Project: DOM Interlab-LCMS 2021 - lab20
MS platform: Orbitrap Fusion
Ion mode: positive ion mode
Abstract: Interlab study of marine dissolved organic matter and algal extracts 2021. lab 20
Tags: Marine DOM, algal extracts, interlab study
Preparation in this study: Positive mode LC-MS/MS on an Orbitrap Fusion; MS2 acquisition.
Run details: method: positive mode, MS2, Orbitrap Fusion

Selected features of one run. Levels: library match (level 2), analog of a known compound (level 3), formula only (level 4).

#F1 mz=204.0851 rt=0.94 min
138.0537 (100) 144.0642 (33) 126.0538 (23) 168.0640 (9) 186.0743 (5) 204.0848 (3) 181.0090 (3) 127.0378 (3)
Fragments: 168.0640 C8H10NO3+, 144.0642 C6H10NO3+, 138.0537 C7H8NO2+, 126.0538 C6H8NO2+. Composition C8H14NO5+; not identified further. Class: Organooxygen compounds. May be an in-source fragment.

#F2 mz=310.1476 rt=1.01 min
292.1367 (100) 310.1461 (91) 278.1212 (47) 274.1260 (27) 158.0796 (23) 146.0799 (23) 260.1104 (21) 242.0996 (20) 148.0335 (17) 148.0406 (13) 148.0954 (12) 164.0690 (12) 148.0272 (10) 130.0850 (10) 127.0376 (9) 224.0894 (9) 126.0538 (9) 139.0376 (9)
Fragments: 292.1367 C12H22NO7+, 278.1212 C11H20NO7+, 274.1260 C12H20NO6+, 260.1104 C11H18NO6+, 158.0796 C7H12NO3+, 146.0799 C6H12NO3+. Ion C12H24NO8+, likely [M+H]+ of C12H23NO8; structure open.

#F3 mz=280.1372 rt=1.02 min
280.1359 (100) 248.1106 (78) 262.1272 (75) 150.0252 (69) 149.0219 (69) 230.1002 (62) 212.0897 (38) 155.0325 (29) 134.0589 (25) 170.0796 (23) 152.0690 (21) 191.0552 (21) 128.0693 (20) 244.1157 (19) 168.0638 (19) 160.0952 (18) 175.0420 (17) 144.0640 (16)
Ion C11H22NO7+, likely [M+H]+ of C11H21NO7; structure open.

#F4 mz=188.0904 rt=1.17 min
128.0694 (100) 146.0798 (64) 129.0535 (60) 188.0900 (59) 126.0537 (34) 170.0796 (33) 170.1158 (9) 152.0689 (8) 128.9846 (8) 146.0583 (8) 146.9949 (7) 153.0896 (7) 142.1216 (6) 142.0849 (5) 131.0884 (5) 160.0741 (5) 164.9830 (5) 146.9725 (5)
Peaks explained: 146.0798 C6H12NO3+, 129.0535 C6H9O3+, 128.0694 C6H10NO2+, 126.0537 C6H8NO2+. Composition C8H14NO4+; not identified further.

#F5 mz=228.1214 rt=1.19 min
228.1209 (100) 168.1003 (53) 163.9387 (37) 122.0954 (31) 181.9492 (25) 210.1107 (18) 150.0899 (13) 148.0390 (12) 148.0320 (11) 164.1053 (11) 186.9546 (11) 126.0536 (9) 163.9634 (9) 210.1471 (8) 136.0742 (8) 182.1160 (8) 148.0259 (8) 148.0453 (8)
Fragments: 210.1107 C11H16NO3+, 168.1003 C9H14NO2+, 164.1053 C10H14NO+, 150.0899 C9H12NO+, 148.0390 C8H6NO2+, 122.0954 C8H12N+. Composition C11H18NO4+; not identified further.

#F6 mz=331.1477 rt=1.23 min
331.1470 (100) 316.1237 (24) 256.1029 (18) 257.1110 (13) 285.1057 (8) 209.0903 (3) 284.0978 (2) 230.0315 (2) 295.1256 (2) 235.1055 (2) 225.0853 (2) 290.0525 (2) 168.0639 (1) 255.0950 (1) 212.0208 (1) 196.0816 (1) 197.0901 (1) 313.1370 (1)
Fragments: 285.1057 C12H17N2O6+, 257.1110 C11H17N2O5+. Ion C14H23N2O7+, likely [M+H]+ of C14H22N2O7; structure open. Class: Carboxylic acids and derivatives.

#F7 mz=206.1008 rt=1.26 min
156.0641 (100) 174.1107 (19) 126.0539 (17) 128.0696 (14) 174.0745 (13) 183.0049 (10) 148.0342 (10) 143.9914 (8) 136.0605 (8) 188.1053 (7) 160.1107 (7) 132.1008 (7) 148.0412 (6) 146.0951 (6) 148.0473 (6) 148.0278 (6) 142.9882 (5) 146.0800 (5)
Main product ions: 174.0745 C7H12NO4+, 156.0641 C7H10NO3+, 128.0696 C6H10NO2+, 126.0539 C6H8NO2+. Ion C8H16NO5+, likely [M+H]+ of C8H15NO5; structure open.

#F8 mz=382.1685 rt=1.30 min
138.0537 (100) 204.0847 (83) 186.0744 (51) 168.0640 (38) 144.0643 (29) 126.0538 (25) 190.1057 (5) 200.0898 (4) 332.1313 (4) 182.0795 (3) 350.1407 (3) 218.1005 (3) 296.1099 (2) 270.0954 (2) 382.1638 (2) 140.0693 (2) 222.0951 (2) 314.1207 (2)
Peaks explained: 204.0847 C8H14NO5+, 186.0744 C8H12NO4+, 138.0537 C7H8NO2+. Ion C15H28NO10+, likely [M+H]+ of C15H27NO10; structure open.

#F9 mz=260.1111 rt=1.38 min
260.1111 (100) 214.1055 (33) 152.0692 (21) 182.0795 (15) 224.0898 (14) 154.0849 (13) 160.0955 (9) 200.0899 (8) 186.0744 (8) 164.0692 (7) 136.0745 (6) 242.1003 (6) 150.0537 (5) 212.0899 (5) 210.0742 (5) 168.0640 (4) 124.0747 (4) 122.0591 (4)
Assigned ions: 214.1055 C10H16NO4+, 182.0795 C9H12NO3+, 152.0692 C8H10NO2+. Ion C11H18NO6+, likely [M+H]+ of C11H17NO6; structure open.

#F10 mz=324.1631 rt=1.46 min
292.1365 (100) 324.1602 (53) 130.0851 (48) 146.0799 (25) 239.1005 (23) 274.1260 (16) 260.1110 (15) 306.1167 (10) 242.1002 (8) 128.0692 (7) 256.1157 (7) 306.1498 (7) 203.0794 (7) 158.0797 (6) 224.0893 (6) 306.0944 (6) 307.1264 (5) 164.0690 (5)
Fragment formulas: 292.1365 C12H22NO7+, 146.0799 C6H12NO3+, 130.0851 C6H12NO2+. Composition C13H26NO8+; not identified further. Class: Organooxygen compounds.

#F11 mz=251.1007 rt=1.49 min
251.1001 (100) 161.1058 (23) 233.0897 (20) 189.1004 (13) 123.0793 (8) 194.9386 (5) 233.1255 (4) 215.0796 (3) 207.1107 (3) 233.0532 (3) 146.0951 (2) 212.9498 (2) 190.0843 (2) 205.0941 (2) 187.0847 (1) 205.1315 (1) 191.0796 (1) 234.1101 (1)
Fragment formulas: 233.0897 C12H13N2O3+, 161.1058 C10H13N2+. Composition C12H15N2O4+; not identified further.

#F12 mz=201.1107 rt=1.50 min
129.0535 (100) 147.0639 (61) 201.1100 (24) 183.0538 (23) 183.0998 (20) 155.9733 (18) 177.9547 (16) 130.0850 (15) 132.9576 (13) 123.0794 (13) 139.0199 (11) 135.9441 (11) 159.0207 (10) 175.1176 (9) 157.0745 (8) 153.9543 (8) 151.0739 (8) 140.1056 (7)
Fragments: 183.0998 C10H15O3+, 147.0639 C6H11O4+, 129.0535 C6H9O3+. Composition C10H17O4+; not identified further.

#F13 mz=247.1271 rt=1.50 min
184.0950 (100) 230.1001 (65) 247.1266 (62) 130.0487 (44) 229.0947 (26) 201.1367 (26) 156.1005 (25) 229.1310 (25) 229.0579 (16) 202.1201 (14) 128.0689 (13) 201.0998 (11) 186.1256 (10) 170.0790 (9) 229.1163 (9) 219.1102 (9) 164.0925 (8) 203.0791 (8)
Fragment formulas: 230.1001 C10H16NO5+, 184.0950 C9H14NO3+, 156.1005 C8H14NO2+, 130.0487 C5H8NO3+. Composition C10H19N2O5+; not identified further. Class: Carboxylic acids and derivatives.
Candidates for C10H18N2O5 [M+H]+, with the chance of each: gamma-glutamylvaline, CC(C)C(NC(=O)CCC(N)C(=O)O)C(=O)O: 18%; 2-amino-5-[[(1S)-1-carboxybutyl]amino]-5-oxopentanoic acid, CCCC(NC(=O)CCC(N)C(=O)O)C(=O)O: 3%; none of these: 79%

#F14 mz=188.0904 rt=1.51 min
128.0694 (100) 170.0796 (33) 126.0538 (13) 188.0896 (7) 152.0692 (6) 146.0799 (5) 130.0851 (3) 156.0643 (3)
Fragments: 170.0796 C8H12NO3+, 152.0692 C8H10NO2+, 128.0694 C6H10NO2+, 126.0538 C6H8NO2+. Composition C8H14NO4+; not identified further.

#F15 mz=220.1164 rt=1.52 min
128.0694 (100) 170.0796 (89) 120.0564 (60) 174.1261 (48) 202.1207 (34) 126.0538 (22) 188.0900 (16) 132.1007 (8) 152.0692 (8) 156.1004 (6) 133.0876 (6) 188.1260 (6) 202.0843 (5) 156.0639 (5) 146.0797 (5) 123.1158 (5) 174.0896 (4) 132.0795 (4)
Fragment formulas: 170.0796 C8H12NO3+, 128.0694 C6H10NO2+. Ion C9H18NO5+, likely [M+H]+ of C9H17NO5; structure open.

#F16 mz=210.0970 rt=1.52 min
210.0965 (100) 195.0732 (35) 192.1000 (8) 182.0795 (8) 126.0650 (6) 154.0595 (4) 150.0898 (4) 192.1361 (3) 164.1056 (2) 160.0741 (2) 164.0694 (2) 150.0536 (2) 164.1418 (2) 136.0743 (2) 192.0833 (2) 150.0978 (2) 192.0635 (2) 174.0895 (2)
Main product ions: 154.0595 C6H8N3O2+, 126.0650 C5H8N3O+. Ion C8H12N5O2+, likely [M+H]+ of C8H11N5O2; structure open.

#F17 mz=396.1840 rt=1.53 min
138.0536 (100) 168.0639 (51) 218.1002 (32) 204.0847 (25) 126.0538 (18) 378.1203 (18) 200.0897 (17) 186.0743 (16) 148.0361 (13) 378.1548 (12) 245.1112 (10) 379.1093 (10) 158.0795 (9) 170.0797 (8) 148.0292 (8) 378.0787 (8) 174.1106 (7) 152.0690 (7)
Assigned ions: 168.0639 C8H10NO3+, 138.0536 C7H8NO2+. Ion C16H30NO10+, likely [M+H]+ of C16H29NO10; structure open. Class: Organooxygen compounds.

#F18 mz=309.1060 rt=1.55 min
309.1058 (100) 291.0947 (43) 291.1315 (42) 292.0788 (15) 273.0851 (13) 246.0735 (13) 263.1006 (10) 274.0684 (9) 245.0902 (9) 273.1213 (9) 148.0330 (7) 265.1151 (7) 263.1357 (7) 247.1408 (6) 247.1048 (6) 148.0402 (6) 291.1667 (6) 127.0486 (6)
Main product ions: 292.0788 C14H14NO6+, 291.0947 C14H15N2O5+. Composition C14H17N2O6+; not identified further.

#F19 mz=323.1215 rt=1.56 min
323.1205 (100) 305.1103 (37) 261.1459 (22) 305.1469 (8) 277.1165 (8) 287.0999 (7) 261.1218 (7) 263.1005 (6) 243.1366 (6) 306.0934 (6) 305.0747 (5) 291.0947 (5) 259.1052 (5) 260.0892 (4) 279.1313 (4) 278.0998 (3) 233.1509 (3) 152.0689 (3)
Assigned ions: 305.1103 C15H17N2O5+, 287.0999 C15H15N2O4+, 277.1165 C14H17N2O4+. Composition C15H19N2O6+; not identified further.

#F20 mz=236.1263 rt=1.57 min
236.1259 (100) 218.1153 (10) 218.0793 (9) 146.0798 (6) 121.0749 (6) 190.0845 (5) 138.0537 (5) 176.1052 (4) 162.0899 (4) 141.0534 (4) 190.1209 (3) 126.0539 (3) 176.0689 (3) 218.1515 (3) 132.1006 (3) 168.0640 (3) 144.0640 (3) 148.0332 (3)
Composition C13H18NO3+; not identified further.

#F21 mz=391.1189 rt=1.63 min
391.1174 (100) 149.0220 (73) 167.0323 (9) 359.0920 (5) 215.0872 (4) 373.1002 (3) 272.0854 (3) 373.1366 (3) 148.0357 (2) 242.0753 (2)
Ion C14H24NaO11+, likely [M+Na]+ of C14H24O11; structure open. Class: Organooxygen compounds. This ion alone may not settle the call.

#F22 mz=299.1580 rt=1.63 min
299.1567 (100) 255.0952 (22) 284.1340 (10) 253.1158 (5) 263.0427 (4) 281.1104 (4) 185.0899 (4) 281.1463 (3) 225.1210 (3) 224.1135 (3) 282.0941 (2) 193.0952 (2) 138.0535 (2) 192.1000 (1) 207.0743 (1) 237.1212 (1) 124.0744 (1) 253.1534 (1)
Assigned ions: 281.1463 C14H21N2O4+, 255.0952 C11H15N2O5+, 253.1158 C12H17N2O4+, 225.1210 C11H17N2O3+, 193.0952 C10H13N2O2+, 185.0899 C8H13N2O3+. Ion C14H23N2O5+, likely [M+H]+ of C14H22N2O5; structure open.

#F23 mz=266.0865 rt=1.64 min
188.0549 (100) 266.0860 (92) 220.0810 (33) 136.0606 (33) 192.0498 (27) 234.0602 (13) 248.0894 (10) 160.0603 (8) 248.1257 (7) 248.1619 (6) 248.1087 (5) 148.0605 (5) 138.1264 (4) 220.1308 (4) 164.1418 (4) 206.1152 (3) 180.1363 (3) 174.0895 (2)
Peaks explained: 234.0602 C9H8N5O3+, 220.0810 C9H10N5O2+, 192.0498 C7H6N5O2+, 188.0549 C8H6N5O+, 160.0603 C7H6N5+, 136.0606 C5H6N5+. Ion C10H12N5O4+, likely [M+H]+ of C10H11N5O4; structure open. Class: Carboxylic acids and derivatives.
Candidates for C10H11N5O4 [M+H]+, with the chance of each: COC(=O)CC(Nc1ncnc2nc[nH]c12)C(=O)O (in silico): 10%; 2-(7H-purin-6-ylamino)pentanedioic acid, O=C(O)CCC(Nc1ncnc2nc[nH]c12)C(=O)O: 4%; none of these: 86%

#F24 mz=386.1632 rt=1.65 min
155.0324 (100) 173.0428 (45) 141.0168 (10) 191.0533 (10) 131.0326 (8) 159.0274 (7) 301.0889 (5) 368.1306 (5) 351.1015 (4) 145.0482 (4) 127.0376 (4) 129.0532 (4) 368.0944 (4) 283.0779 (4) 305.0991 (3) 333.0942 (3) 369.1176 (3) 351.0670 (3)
Assigned ions: 191.0533 C7H11O6+, 173.0428 C7H9O5+, 155.0324 C7H7O4+, 141.0168 C6H5O4+. Ion C14H28NO11+, likely [M+NH4]+ of C14H24O11; structure open. Class: Organooxygen compounds.

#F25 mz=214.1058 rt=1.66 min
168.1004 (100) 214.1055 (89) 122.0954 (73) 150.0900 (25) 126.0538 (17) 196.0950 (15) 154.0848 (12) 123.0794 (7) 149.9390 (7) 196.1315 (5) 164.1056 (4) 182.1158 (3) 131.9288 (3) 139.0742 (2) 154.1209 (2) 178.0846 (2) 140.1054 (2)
Level 2: kainic acid | C10H15NO4 | [M+H]+ | C=C(C)C1CNC(C(=O)O)C1CC(=O)O

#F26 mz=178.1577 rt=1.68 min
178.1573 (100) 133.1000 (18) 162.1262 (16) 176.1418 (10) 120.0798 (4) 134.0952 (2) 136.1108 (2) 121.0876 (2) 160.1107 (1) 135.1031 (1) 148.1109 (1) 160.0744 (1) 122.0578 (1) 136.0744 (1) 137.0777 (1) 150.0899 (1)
Fragment formulas: 162.1262 C11H16N+, 133.1000 C10H13+, 120.0798 C8H10N+. Ion C12H20N+, likely [M+H]+ of C12H19N; structure open.
Candidates for C12H19N [M+H]+, with the chance of each: 2,6-Diisopropylaniline, CC(C)c1cccc(C(C)C)c1N: 31%; none of these: 69%

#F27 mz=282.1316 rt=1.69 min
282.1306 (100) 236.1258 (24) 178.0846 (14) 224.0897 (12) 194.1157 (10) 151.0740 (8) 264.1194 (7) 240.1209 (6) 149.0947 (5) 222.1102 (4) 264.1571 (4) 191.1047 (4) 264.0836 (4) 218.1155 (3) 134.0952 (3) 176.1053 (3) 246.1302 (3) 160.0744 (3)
Main product ions: 240.1209 C12H18NO4+, 236.1258 C13H18NO3+, 224.0897 C11H14NO4+, 194.1157 C11H16NO2+, 178.0846 C10H12NO2+, 151.0740 C9H11O2+. Ion C14H20NO5+, likely [M+H]+ of C14H19NO5; structure open.
Candidates for C14H19NO5 [M+H]+, with the chance of each: CC(=O)C=CC=C(C)C1CNC(C(=O)O)C1CC(=O)O (in silico): 22%; none of these: 78%

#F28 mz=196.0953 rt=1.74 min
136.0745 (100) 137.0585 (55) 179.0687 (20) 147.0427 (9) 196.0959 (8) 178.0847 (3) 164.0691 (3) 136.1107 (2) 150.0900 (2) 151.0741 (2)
Assigned ions: 179.0687 C10H11O3+, 137.0585 C8H9O2+, 136.0745 C8H10NO+. [M+H]+ of Tyrosine methyl ester (C10H13NO3); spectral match. COC(=O)C(N)Cc1ccc(O)cc1

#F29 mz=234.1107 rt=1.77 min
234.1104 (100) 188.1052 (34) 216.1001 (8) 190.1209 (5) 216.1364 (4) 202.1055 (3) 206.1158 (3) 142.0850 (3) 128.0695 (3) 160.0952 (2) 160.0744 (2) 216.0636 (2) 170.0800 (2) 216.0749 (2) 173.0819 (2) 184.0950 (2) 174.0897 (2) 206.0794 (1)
Fragments: 216.1001 C13H14NO2+, 206.1158 C12H16NO2+, 190.1209 C12H16NO+, 188.1052 C12H14NO+. Composition C13H16NO3+; not identified further.
